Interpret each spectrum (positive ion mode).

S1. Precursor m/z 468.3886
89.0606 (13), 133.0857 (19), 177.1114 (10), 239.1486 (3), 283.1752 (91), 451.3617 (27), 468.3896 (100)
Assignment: C24H54NO7+; most likely C24H50O7 as [M+NH4]+. No structure assigned. Confidence 0.98. Observed at 1.7 min.
Ranked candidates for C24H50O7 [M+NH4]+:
Hexaethylene glycol monododecyl ether, CCCCCCCCCCCCOCCOCCOCCOCCOCCOCCO 0.45
CCCCCCCCCCC(C)OCCOCCOCCOCCOCCOCCO (in silico) 0.04
CCCCCCCC(CCCC)OCCOCCOCCOCCOCCOCCO 0.03
none of these 0.48
Peak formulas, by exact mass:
m/z 283.1752 C12H27O7+
m/z 451.3617 C24H51O7+ (loss of NH3)
m/z 468.3896 C24H54NO7+ precursor

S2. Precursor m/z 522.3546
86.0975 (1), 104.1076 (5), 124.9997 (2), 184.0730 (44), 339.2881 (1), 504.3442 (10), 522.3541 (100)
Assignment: lysophosphatidylcholine; LPC 18:1; C26H52NO7P; [M+H]+. Observed at 1.8 min.
Peak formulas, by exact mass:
m/z 104.1076 C5H14NO+
m/z 124.9997 C2H6O4P+
m/z 184.0730 C5H15NO4P+
m/z 504.3442 C26H51NO6P+ (loss of H2O)
m/z 522.3541 C26H53NO7P+ precursor

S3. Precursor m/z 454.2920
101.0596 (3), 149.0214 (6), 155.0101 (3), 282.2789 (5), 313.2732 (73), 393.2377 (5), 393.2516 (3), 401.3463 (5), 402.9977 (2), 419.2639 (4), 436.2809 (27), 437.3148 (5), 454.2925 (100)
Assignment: lysophosphatidylethanolamine; LPE 16:0; C21H44NO7P; [M+H]+. Observed at 1.8 min.
Peak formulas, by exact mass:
m/z 282.2789 C18H36NO+
m/z 313.2732 C19H37O3+
m/z 393.2377 C19H38O6P+ (loss of C2H7NO)
m/z 436.2809 C21H43NO6P+ (loss of H2O)
m/z 454.2925 C21H45NO7P+ precursor

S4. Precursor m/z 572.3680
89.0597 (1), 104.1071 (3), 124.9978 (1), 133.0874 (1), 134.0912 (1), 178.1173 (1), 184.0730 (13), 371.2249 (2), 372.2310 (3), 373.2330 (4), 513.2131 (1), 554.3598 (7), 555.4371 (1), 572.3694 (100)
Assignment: Level 3: LPC 22:4 | C30H54NO7P | [M+H]+. Double-bond position and branching are not determined. Observed at 1.9 min.
Peak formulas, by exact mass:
m/z 104.1071 C5H14NO+
m/z 184.0730 C5H15NO4P+
m/z 372.2310 C19H35NO4P+
m/z 373.2330 C16H38O7P+
m/z 554.3598 C30H53NO6P+ (loss of H2O)
m/z 572.3694 C30H55NO7P+ precursor

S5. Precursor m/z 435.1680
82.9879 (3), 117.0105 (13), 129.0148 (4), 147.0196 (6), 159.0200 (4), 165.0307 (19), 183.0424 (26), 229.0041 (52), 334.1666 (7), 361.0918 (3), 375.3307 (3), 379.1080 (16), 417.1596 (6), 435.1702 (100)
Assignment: C19H33O7P2+; most likely C19H32O7P2 as [M+H]+. No structure assigned. Likely class: Benzene and substituted derivatives. Confidence 0.93. Observed at 2.0 min.
Ranked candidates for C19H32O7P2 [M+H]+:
CC(C)(C)c1ccc(OP2OCC(CO)(COP(O)O)CO2)c(C(C)(C)C)c1 (in silico) 0.20
none of these 0.80
Peak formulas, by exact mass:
m/z 147.0196 C5H8O3P+
m/z 159.0200 C6H8O3P+
m/z 165.0307 C5H10O4P+
m/z 379.1080 C15H25O7P2+ (loss of C4H8)
m/z 417.1596 C19H31O6P2+ (loss of H2O)
m/z 435.1702 C19H33O7P2+ precursor

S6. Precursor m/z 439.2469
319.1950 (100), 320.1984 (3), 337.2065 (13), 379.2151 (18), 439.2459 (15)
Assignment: Not annotated. Observed at 2.0 min.

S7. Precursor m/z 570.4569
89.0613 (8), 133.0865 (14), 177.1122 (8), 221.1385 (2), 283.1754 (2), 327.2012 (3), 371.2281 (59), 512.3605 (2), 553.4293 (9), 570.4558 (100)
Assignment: C29H64NO9+; most likely C29H60O9 as [M+NH4]+. No structure assigned. Confidence 0.96. Observed at 2.1 min.
Ranked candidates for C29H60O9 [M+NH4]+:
CCCCCCCCCCCC(C)OCCOCCOCCOCCOCCOCCOCCOCCO 0.23
CCCCCCCCCCCCCOCCOCCOCCOCCOCCOCCOCCOCCO 0.06
CCCCCCC(CCCCCC)OCCOCCOCCOCCOCCOCCOCCOCCO (in silico) 0.03
none of these 0.68
Peak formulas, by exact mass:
m/z 133.0865 C6H13O3+
m/z 177.1122 C8H17O4+
m/z 327.2012 C14H31O8+
m/z 371.2281 C16H35O9+
m/z 553.4293 C29H61O9+ (loss of NH3)
m/z 570.4558 C29H64NO9+ precursor

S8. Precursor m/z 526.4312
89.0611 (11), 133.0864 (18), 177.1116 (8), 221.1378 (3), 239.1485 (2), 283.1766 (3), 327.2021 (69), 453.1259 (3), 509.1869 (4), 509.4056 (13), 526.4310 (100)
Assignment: C27H60NO8+; most likely C27H56O8 as [M+NH4]+. No structure assigned. Likely class: Organooxygen compounds. Confidence 0.92. Observed at 2.1 min.
Peak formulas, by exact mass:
m/z 283.1766 C12H27O7+
m/z 327.2021 C14H31O8+
m/z 509.4056 C27H57O8+ (loss of NH3)
m/z 526.4310 C27H60NO8+ precursor

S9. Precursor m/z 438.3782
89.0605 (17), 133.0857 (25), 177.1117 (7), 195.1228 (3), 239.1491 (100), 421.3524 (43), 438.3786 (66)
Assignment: C23H52NO6+; most likely C23H48O6 as [M+NH4]+. No structure assigned. Confidence 0.98. Observed at 2.2 min.
Ranked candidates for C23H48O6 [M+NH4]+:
2-[2-[2-[2-(2-tridecoxyethoxy)ethoxy]ethoxy]ethoxy]ethanol, CCCCCCCCCCCCCOCCOCCOCCOCCOCCO 0.20
CCCCCCCCCCCC(C)OCCOCCOCCOCCOCCO (in silico) 0.08
CC(C)CC(C)CCCC(C)CCOCCOCCOCCOCCOCCO 0.03
none of these 0.69
Peak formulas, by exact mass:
m/z 239.1491 C10H23O6+
m/z 421.3524 C23H49O6+ (loss of NH3)
m/z 438.3786 C23H52NO6+ precursor

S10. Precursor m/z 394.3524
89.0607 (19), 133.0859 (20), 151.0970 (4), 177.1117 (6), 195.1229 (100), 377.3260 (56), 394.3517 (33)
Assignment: C21H48NO5+; most likely C21H44O5 as [M+NH4]+. No structure assigned. Likely class: Organooxygen compounds. Confidence 0.95. Observed at 2.2 min.
Ranked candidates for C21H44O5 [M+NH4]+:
2-[2-[2-(2-tridecoxyethoxy)ethoxy]ethoxy]ethanol, CCCCCCCCCCCCCOCCOCCOCCOCCO 0.26
2-[2-[2-[2-(11-methyldodecoxy)ethoxy]ethoxy]ethoxy]ethanol, CC(C)CCCCCCCCCCOCCOCCOCCOCCO 0.03
none of these 0.71
Peak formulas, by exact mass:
m/z 151.0970 C6H15O4+
m/z 195.1229 C8H19O5+
m/z 377.3260 C21H45O5+ (loss of NH3)
m/z 394.3517 C21H48NO5+ precursor

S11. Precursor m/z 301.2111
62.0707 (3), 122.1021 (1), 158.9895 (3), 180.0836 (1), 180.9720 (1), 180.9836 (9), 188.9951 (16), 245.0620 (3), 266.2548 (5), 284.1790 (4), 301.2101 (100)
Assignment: No confident match or formula. Observed at 2.3 min.

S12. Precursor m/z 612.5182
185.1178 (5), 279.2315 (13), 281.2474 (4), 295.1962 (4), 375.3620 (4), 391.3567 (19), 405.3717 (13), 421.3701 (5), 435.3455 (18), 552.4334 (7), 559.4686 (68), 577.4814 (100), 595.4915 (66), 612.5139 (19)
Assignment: C36H70NO6+; most likely C36H66O6 as [M+NH4]+. No structure assigned. Confidence 0.86. Observed at 2.4 min.
Peak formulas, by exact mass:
m/z 185.1178 C10H17O3+
m/z 279.2315 C18H31O2+
m/z 391.3567 C26H47O2+
m/z 405.3717 C27H49O2+
m/z 421.3701 C27H49O3+
m/z 559.4686 C36H63O4+ (loss of 2 H2O + NH3)
m/z 577.4814 C36H65O5+ (loss of H2O + NH3)
m/z 595.4915 C36H67O6+ (loss of NH3)
m/z 612.5139 C36H70NO6+ precursor

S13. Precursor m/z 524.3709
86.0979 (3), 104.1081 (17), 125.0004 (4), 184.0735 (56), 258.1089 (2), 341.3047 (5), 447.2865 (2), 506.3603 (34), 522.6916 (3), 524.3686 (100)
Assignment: Fragments are those of a lysophosphatidylcholine. Mass fits LPC 18:0, C26H54NO7P, as [M+H]+. The spectrum gives chain length, not branching or attachment site. Observed at 2.4 min.
Peak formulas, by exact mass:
m/z 104.1081 C5H14NO+
m/z 125.0004 C2H6O4P+
m/z 184.0735 C5H15NO4P+
m/z 258.1089 C8H21NO6P+
m/z 341.3047 C21H41O3+
m/z 506.3603 C26H53NO6P+ (loss of H2O)
m/z 524.3686 C26H55NO7P+ precursor

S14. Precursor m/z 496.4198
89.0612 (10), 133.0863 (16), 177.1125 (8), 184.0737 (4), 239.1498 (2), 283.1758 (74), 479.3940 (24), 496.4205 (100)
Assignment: C26H58NO7+; most likely C26H54O7 as [M+NH4]+. No structure assigned. Confidence 0.99. Observed at 2.6 min.
Ranked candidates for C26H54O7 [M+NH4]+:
3,6,9,12,15,18-Hexaoxadotriacontan-1-ol, CCCCCCCCCCCCCCOCCOCCOCCOCCOCCOCCO 0.30
CCCCCCCCCCCCC(C)OCCOCCOCCOCCOCCOCCO (in silico) 0.07
none of these 0.63
Peak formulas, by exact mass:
m/z 283.1758 C12H27O7+
m/z 479.3940 C26H55O7+ (loss of NH3)
m/z 496.4205 C26H58NO7+ precursor

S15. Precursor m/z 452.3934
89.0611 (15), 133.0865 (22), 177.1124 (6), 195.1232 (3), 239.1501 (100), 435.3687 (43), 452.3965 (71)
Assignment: C24H54NO6+; most likely C24H50O6 as [M+NH4]+. No structure assigned. Likely class: Organooxygen compounds. Confidence 0.98. Observed at 2.6 min.
Ranked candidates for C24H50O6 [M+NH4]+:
CCCCCCCCCCCCCCOCCOCCOCCOCCOCCO 0.43
CCCCCCCCCCCCC(C)OCCOCCOCCOCCOCCO (in silico) 0.05
none of these 0.52
Peak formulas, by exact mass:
m/z 239.1501 C10H23O6+
m/z 435.3687 C24H51O6+ (loss of NH3)
m/z 452.3965 C24H54NO6+ precursor

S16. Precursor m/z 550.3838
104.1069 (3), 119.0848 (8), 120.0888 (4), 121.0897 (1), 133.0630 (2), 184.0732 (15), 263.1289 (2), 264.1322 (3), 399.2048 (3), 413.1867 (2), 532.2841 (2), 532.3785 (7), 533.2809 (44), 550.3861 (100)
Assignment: [M+H]+ of LPC 20:1, C28H56NO7P (rule-based lipid annotation). Observed at 2.7 min.
Peak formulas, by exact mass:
m/z 104.1069 C5H14NO+
m/z 119.0848 C9H11+
m/z 184.0732 C5H15NO4P+
m/z 263.1289 C15H19O4+
m/z 532.3785 C28H55NO6P+ (loss of H2O)
m/z 550.3861 C28H57NO7P+ precursor

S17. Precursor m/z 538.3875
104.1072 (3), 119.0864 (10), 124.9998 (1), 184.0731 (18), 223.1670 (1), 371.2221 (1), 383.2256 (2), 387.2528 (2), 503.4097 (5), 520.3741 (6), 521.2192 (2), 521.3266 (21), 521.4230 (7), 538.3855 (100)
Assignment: Lipid: LPC 19:0 (C27H56NO7P, [M+H]+). Branching and the place of the chain on the backbone are not determined. Observed at 2.8 min.
Peak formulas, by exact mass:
m/z 104.1072 C5H14NO+
m/z 119.0864 C9H11+
m/z 124.9998 C2H6O4P+
m/z 184.0731 C5H15NO4P+
m/z 371.2221 C16H36O7P+
m/z 387.2528 C17H40O7P+
m/z 520.3741 C27H55NO6P+ (loss of H2O)
m/z 538.3855 C27H57NO7P+ precursor

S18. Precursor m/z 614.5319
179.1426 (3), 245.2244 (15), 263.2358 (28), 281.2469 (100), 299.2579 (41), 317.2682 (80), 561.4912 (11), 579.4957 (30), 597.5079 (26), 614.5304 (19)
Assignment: C36H72NO6+; most likely C36H68O6 as [M+NH4]+. No structure assigned. Confidence 0.91. Observed at 2.9 min.
Peak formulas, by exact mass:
m/z 263.2358 C18H31O+
m/z 281.2469 C18H33O2+
m/z 299.2579 C18H35O3+
m/z 317.2682 C18H37O4+
m/z 561.4912 C36H65O4+ (loss of 2 H2O + NH3)
m/z 579.4957 C36H67O5+ (loss of H2O + NH3)
m/z 597.5079 C36H69O6+ (loss of NH3)
m/z 614.5304 C36H72NO6+ precursor

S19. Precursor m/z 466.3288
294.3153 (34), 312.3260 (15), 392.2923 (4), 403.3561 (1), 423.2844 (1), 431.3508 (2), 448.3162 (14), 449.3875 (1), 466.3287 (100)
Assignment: C23H49NO6P+; most likely C23H48NO6P as [M+H]+. No structure assigned. Likely class: Glycerophospholipids. Confidence 0.98. Observed at 3.0 min.
Peak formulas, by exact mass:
m/z 294.3153 C20H40N+
m/z 312.3260 C20H42NO+
m/z 392.2923 C20H43NO4P+ (loss of C3H6O2)
m/z 448.3162 C23H47NO5P+ (loss of H2O)
m/z 466.3287 C23H49NO6P+ precursor

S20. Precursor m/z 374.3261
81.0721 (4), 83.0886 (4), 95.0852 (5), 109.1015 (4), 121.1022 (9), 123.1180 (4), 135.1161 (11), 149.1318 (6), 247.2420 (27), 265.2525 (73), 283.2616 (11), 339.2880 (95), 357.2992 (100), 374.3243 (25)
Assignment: [M+NH4]+ of MG 18:1, C21H40O4. Confidence 0.91. Observed at 3.0 min.
Peak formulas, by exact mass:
m/z 95.0852 C7H11+
m/z 109.1015 C8H13+
m/z 121.1022 C9H13+
m/z 135.1161 C10H15+
m/z 149.1318 C11H17+
m/z 247.2420 C18H31+
m/z 265.2525 C18H33O+
m/z 283.2616 C18H35O2+ (loss of C3H9NO2)
m/z 339.2880 C21H39O3+ (loss of H2O + NH3)
m/z 357.2992 C21H41O4+ (loss of NH3)
m/z 374.3243 C21H44NO4+ precursor

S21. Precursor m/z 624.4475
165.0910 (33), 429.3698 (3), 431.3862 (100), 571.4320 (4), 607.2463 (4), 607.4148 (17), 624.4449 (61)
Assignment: C35H62NO8+; most likely C35H58O8 as [M+NH4]+. No structure assigned. Confidence 1.00. Observed at 3.2 min.
Ranked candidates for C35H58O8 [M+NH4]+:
Cc1c(C)c2c(c(C)c1OC1OC(C(=O)O)C(O)C(O)C1O)CCC(C)(CCCC(C)CCCC(C)CCCC(C)C)O2 (in silico) 0.23
none of these 0.77
Peak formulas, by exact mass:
m/z 165.0910 C10H13O2+
m/z 431.3862 C29H51O2+
m/z 624.4449 C35H62NO8+ precursor

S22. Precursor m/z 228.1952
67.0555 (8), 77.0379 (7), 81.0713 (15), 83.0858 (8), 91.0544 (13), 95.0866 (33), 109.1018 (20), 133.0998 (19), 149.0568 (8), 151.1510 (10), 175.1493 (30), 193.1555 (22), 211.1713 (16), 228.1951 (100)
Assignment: Ion formula C13H26NO2+; adduct and structure open. Confidence 1.00. Observed at 3.4 min.
Peak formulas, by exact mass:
m/z 67.0555 C5H7+
m/z 77.0379 C6H5+
m/z 83.0858 C6H11+
m/z 91.0544 C7H7+
m/z 95.0866 C7H11+
m/z 109.1018 C8H13+
m/z 175.1493 C13H19+ (loss of 2 H2O + NH3)
m/z 228.1951 C13H26NO2+ precursor

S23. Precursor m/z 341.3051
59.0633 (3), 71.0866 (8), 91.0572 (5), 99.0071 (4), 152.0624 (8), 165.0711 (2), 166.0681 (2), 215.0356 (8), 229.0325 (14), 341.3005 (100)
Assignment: Unknown. Observed at 3.8 min.

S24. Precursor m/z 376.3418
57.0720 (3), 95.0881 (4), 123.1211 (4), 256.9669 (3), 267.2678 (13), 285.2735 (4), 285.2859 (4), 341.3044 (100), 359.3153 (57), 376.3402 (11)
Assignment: C21H46NO4+; most likely C21H42O4 as [M+NH4]+. No structure assigned. Confidence 1.00. Observed at 3.8 min.
Peak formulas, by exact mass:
m/z 267.2678 C18H35O+
m/z 341.3044 C21H41O3+ (loss of H2O + NH3)
m/z 359.3153 C21H43O4+ (loss of NH3)
m/z 376.3402 C21H46NO4+ precursor

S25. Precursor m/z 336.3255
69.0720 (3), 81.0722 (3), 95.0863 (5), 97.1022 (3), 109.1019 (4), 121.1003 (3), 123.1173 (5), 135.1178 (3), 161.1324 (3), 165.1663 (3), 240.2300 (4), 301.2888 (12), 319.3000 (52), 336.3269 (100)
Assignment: Ion formula C22H42NO+; adduct and structure open. Confidence 0.99. Observed at 4.0 min.
Peak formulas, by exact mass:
m/z 95.0863 C7H11+
m/z 97.1022 C7H13+
m/z 109.1019 C8H13+
m/z 121.1003 C9H13+
m/z 123.1173 C9H15+
m/z 135.1178 C10H15+
m/z 161.1324 C12H17+
m/z 301.2888 C22H37+ (loss of H2O + NH3)
m/z 319.3000 C22H39O+ (loss of NH3)
m/z 336.3269 C22H42NO+ precursor

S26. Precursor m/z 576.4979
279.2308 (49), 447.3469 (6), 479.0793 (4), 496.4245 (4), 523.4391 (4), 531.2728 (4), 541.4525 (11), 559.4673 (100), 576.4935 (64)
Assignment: Not annotated. Observed at 4.1 min.

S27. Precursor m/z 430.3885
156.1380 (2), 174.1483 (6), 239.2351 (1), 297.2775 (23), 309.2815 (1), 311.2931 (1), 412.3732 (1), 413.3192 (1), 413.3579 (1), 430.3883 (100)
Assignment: C25H52NO4+; most likely C25H51NO4 as [M+H]+. No structure assigned. Likely class: Fatty Acyls. Confidence 0.95. Observed at 4.1 min.
Ranked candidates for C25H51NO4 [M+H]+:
CCCCCCCCCCCCCCCC(=O)OC(C)CN(CC(C)O)CC(C)O (in silico) 0.17
none of these 0.83
Peak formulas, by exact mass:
m/z 156.1380 C9H18NO+
m/z 174.1483 C9H20NO2+
m/z 297.2775 C19H37O2+
m/z 311.2931 C20H39O2+
m/z 430.3883 C25H52NO4+ precursor

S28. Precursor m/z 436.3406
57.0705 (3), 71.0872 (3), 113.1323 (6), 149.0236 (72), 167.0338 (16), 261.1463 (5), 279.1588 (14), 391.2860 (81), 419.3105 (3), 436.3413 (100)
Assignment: C26H46NO4+; most likely C26H42O4 as [M+NH4]+. No structure assigned. Likely class: Benzene and substituted derivatives. Confidence 0.94. Observed at 4.2 min.
Peak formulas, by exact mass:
m/z 113.1323 C8H17+
m/z 149.0236 C8H5O3+
m/z 167.0338 C8H7O4+
m/z 279.1588 C16H23O4+
m/z 391.2860 C24H39O4+ (loss of C2H7N)
m/z 436.3413 C26H46NO4+ precursor

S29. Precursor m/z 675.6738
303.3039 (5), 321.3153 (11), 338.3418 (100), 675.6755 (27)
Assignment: Ion formula C44H87N2O2+; adduct and structure open. Confidence 0.98. Observed at 4.6 min.
Peak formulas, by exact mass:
m/z 303.3039 C22H39+
m/z 321.3153 C22H41O+
m/z 338.3418 C22H44NO+
m/z 675.6755 C44H87N2O2+ precursor

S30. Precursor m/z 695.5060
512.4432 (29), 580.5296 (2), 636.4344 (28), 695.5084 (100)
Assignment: [M+Na]+ of SM 32:2;O2, C37H73N2O6P. Confidence 0.96. Observed at 4.6 min.
Peak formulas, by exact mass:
m/z 636.4344 C34H64NNaO6P+ (loss of C3H9N)
m/z 695.5084 C37H73N2NaO6P+ precursor

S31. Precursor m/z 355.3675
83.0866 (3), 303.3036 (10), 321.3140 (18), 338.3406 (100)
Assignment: Tentative composition C22H47N2O+. Confidence 0.81. Observed at 4.6 min.
Peak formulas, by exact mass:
m/z 338.3406 C22H44NO+ (loss of NH3)

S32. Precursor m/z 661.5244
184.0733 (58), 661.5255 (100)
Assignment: C36H74N2O6P+; most likely C36H73N2O6P as [M+H]+. No structure assigned. Likely class: Sphingolipids. Confidence 0.99. Observed at 4.8 min.
Peak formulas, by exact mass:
m/z 184.0733 C5H15NO4P+
m/z 661.5255 C36H74N2O6P+ precursor

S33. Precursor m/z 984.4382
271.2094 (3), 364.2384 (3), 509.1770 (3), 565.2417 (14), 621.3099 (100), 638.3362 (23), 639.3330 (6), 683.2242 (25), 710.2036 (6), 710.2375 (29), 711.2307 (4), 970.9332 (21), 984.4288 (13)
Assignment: No confident match or formula. Observed at 4.8 min.

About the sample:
Organism: Homo sapiens
Time: 3 months
Method: positive mode
Material: serum
Clinical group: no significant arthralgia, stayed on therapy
Treatment: aromatase inhibitor therapy
Title: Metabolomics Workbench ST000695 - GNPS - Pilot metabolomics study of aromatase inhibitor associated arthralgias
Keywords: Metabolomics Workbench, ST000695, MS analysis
